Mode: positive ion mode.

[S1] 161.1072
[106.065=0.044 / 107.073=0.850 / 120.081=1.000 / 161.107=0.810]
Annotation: Peaks explained: 120.081 C8H10N+, 106.065 C7H8N+. Ion formula C10H13N2+; adduct and structure open. Class: Organonitrogen compounds. Confidence 1.00. RT 3.5 min.

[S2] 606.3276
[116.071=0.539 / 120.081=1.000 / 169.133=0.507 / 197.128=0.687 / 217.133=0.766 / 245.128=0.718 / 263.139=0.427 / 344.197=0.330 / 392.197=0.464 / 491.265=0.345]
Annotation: Ion C33H44N5O6+, likely [M+H]+ of C33H43N5O6; structure open. Class: Polypeptides. Confidence 1.00. RT 2.9 min.
Candidates for C33H43N5O6 [M+H]+, with the chance of each: CC(C)C(N)C(=O)N1CCCC1C(=O)NC(Cc1ccccc1)C(=O)NC(Cc1ccccc1)C(=O)N1CCCC1C(=O)O (in silico), p=0.22; not listed, p=0.78

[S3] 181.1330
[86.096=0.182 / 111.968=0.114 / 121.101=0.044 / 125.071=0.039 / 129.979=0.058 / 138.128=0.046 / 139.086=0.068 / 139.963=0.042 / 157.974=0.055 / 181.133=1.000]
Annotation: Fragment formulas: 139.086 C7H11N2O+, 138.128 C9H16N+, 125.071 C6H9N2O+, 121.101 C9H13+, 86.096 C5H12N+. Ion formula C10H17N2O+; adduct and structure open. Confidence 0.98. RT 2.9 min.

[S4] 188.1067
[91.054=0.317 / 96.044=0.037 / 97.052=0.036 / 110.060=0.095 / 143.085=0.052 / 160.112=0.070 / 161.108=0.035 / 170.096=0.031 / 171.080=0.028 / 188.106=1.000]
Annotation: Fragment formulas: 110.060 C6H8NO+, 91.054 C7H7+. Ion formula C12H14NO+; adduct and structure open. Confidence 0.99. RT 3.1 min.

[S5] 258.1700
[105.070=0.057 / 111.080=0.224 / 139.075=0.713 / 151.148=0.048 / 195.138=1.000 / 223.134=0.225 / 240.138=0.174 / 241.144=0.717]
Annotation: Peaks explained: 241.144 C13H21O4+, 223.134 C13H19O3+, 195.138 C12H19O2+, 139.075 C8H11O2+. Ion formula C13H24NO4+; adduct and structure open. Confidence 1.00. RT 3.4 min.

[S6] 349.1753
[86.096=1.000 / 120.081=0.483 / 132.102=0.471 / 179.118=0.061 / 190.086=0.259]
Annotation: Assigned ions: 190.086 C11H12NO2+, 132.102 C6H14NO2+, 120.081 C8H10N+, 86.096 C5H12N+. Ion C18H25N2O5+, likely [M+H]+ of C18H24N2O5; structure open. Class: Carboxylic acids and derivatives. Confidence 0.97. RT 3.5 min.

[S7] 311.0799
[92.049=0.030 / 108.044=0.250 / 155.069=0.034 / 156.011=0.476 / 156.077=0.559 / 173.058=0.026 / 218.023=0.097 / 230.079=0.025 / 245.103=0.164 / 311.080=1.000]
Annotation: Main product ions: 156.077 C6H10N3O2+, 156.011 C6H6NO2S+, 108.044 C6H6NO+. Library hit: Sulfadimethoxine; C12H14N4O4S; [M+H]+; COc1cc(NS(=O)(=O)c2ccc(N)cc2)nc(OC)n1. Class: Benzenoids > Benzene and substituted derivatives. RT 2.9 min.

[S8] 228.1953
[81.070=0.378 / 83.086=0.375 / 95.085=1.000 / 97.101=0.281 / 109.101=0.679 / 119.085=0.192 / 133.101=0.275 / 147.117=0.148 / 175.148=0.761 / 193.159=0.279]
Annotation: Fragment formulas: 175.148 C13H19+, 109.101 C8H13+, 95.085 C7H11+. Ion formula C13H26NO2+; adduct and structure open. Class: Fatty Acyls. Confidence 1.00. RT 3.8 min.

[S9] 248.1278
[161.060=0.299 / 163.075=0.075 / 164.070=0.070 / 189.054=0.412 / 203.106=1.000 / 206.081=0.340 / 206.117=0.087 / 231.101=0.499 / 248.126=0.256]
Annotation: Fragment formulas: 231.101 C14H15O3+, 203.106 C13H15O2+. Ion formula C14H18NO3+; adduct and structure open. Confidence 1.00. RT 2.8 min.

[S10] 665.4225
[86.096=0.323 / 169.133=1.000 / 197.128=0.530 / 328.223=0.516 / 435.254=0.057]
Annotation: Assigned ions: 328.223 C16H30N3O4+, 197.128 C10H17N2O2+, 169.133 C9H17N2O+, 86.096 C5H12N+. Ion C33H57N6O8+, likely [M+H]+ of C33H56N6O8; structure open. Class: Polypeptides. Confidence 0.98. RT 3.3 min.

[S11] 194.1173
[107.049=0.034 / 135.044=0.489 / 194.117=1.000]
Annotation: Fragment formulas: 135.044 C8H7O2+, 107.049 C7H7O+. Ion formula C11H16NO2+; adduct and structure open. Confidence 0.99. RT 3.6 min.

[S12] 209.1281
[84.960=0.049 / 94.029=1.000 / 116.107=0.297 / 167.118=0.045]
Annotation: Fragment formulas: 167.118 C9H15N2O+, 116.107 C6H14NO+, 94.029 C5H4NO+. Ion formula C11H17N2O2+; adduct and structure open. Confidence 1.00. RT 3.4 min.

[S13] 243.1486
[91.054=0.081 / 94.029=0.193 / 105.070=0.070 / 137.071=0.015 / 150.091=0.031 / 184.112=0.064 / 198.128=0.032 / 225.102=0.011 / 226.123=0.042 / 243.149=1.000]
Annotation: Ion C15H19N2O+, likely [M+H]+ of C15H18N2O; structure open. Confidence 0.91. RT 3.5 min.
Candidates for C15H18N2O [M+H]+, with the chance of each: CC(C)C=C1N=C(CCc2ccccc2)NC1=O (in silico), p=0.13; not listed, p=0.87

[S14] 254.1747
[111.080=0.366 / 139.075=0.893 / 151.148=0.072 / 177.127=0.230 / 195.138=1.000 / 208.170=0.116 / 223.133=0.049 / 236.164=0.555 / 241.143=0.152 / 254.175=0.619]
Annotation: Assigned ions: 195.138 C12H19O2+, 139.075 C8H11O2+. Ion C14H24NO3+, likely [M+H]+ of C14H23NO3; structure open. Confidence 0.97. RT 2.9 min.

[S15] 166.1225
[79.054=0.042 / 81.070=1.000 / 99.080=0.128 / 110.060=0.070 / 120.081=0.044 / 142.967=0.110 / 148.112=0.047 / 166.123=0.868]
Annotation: Fragment formulas: 110.060 C6H8NO+, 99.080 C6H11O+, 81.070 C6H9+. Ion formula C10H16NO+; adduct and structure open. Confidence 1.00. RT 3.4 min.

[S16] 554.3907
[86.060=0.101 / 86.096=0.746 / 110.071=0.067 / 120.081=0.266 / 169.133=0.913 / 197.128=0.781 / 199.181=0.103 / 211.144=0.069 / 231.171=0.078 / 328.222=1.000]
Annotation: Ion C28H52N5O6+, likely [M+H]+ of C28H51N5O6; structure open. Class: Polypeptides. Confidence 0.98. RT 2.8 min.

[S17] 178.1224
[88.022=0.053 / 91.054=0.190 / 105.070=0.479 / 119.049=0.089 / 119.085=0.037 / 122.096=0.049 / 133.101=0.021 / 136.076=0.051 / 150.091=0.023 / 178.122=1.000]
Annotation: Fragment formulas: 136.076 C8H10NO+, 122.096 C8H12N+, 119.085 C9H11+, 119.049 C8H7O+, 105.070 C8H9+, 91.054 C7H7+. Ion C11H16NO+, likely [M+H]+ of C11H15NO; structure open. Confidence 0.95. RT 2.8 min.

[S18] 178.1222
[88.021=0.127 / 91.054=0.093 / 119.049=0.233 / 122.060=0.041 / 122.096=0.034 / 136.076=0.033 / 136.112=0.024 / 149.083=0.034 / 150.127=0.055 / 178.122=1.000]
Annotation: Fragments: 150.127 C10H16N+, 122.060 C7H8NO+, 119.049 C8H7O+, 91.054 C7H7+. Ion formula C11H16NO+; adduct and structure open. Confidence 1.00. RT 3.8 min.
Candidates for C11H16NO [M]+, with the chance of each: trimethyl(phenacyl)azanium, C[N+](C)(C)CC(=O)c1ccccc1, p=0.15; (2-formylphenyl)methyl-trimethylazanium, C[N+](C)(C)Cc1ccccc1C=O, p=0.05; not listed, p=0.80

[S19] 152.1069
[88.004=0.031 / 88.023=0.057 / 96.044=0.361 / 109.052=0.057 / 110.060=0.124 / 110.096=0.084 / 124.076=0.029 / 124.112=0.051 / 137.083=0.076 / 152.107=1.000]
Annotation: Peaks explained: 110.096 C7H12N+, 110.060 C6H8NO+, 96.044 C5H6NO+. Ion formula C9H14NO+; adduct and structure open. Confidence 1.00. RT 3.1 min.

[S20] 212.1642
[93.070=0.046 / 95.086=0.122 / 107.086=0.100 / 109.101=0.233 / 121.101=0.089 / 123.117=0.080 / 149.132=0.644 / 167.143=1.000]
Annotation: Peaks explained: 167.143 C11H19O+, 149.132 C11H17+, 109.101 C8H13+. Ion formula C12H22NO2+; adduct and structure open. Confidence 1.00. RT 3.0 min.

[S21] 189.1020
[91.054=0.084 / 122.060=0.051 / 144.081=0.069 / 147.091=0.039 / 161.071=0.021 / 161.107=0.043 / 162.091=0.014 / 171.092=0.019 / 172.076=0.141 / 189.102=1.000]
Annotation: Fragment formulas: 172.076 C11H10NO+, 144.081 C10H10N+, 122.060 C7H8NO+, 91.054 C7H7+. Ion formula C11H13N2O+; adduct and structure open. Confidence 0.99. RT 2.7 min.

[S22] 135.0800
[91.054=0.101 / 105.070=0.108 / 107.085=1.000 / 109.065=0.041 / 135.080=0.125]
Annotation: Peaks explained: 107.085 C8H11+, 105.070 C8H9+. Ion formula C9H11O+; adduct and structure open. Class: Benzene and substituted derivatives. Confidence 1.00. RT 3.7 min.

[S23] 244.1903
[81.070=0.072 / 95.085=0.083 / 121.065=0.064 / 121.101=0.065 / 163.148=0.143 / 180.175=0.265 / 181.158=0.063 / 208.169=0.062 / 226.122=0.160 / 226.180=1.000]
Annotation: Ion C13H26NO3+, likely [M+H]+ of C13H25NO3; structure open. Confidence 0.97. RT 3.4 min.
Candidates for C13H25NO3 [M+H]+, with the chance of each: N-Undecanoylglycine, CCCCCCCCCCC(=O)NCC(=O)O, p=0.12; 13-amino-13-oxotridecanoic acid, NC(=O)CCCCCCCCCCCC(=O)O (in silico), p=0.11; not listed, p=0.77

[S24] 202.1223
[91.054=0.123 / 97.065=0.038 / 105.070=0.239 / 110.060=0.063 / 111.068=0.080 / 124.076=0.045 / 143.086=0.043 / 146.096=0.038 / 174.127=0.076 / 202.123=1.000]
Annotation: Fragments: 174.127 C12H16N+, 110.060 C6H8NO+, 105.070 C8H9+, 91.054 C7H7+. Ion formula C13H16NO+; adduct and structure open. Confidence 0.98. RT 3.3 min.

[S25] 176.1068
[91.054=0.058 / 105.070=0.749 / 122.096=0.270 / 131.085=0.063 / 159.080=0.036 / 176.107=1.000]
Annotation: Main product ions: 122.096 C8H12N+, 105.070 C8H9+. Putatively C3 1 N-Acyl 2-phenylethylamine (C11H13NO, [M+H]+): C=CC(=O)NCCc1ccccc1. RT 2.8 min.

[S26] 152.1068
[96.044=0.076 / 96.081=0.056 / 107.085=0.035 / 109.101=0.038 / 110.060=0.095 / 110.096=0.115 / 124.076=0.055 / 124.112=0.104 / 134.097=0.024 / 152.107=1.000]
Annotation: Main product ions: 124.112 C8H14N+, 110.096 C7H12N+. Ion formula C9H14NO+; adduct and structure open. Confidence 0.99. RT 2.7 min.

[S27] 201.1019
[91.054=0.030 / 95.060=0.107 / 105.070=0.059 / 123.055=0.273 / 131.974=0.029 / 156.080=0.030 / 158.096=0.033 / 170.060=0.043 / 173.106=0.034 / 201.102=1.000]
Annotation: Fragment formulas: 173.106 C11H13N2+, 170.060 C11H8NO+, 158.096 C11H12N+, 123.055 C6H7N2O+, 105.070 C8H9+, 95.060 C5H7N2+. Ion formula C12H13N2O+; adduct and structure open. Confidence 0.99. RT 2.6 min.

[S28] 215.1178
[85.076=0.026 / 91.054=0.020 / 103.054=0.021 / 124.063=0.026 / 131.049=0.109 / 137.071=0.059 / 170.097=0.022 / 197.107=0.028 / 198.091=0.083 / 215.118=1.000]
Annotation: Fragment formulas: 198.091 C13H12NO+, 197.107 C13H13N2+, 170.097 C12H12N+, 137.071 C7H9N2O+, 131.049 C9H7O+, 85.076 C4H9N2+. Ion C13H15N2O+, likely [M+H]+ of C13H14N2O; structure open. Confidence 0.84. RT 2.9 min.

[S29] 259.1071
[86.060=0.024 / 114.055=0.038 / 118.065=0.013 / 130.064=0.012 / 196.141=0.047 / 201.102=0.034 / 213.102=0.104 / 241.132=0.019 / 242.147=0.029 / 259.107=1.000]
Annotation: Fragments: 213.102 C13H13N2O+, 201.102 C12H13N2O+, 114.055 C5H8NO2+. Ion formula C14H15N2O3+; adduct and structure open. Confidence 0.99. RT 3.4 min.

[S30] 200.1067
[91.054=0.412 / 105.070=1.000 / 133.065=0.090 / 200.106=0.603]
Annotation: Fragments: 133.065 C9H9O+, 105.070 C8H9+, 91.054 C7H7+. Ion formula C13H14NO+; adduct and structure open. Confidence 1.00. RT 3.5 min.

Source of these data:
Organism or sample type: Homo sapiens
MS platform: Q Exactive
Preparation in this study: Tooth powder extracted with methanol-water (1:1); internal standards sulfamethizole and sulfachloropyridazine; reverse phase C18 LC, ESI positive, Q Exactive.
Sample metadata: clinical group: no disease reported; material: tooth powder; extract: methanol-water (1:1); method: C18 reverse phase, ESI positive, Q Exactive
Study: phase2 1000 teeth
Tags: Teeth, Stains
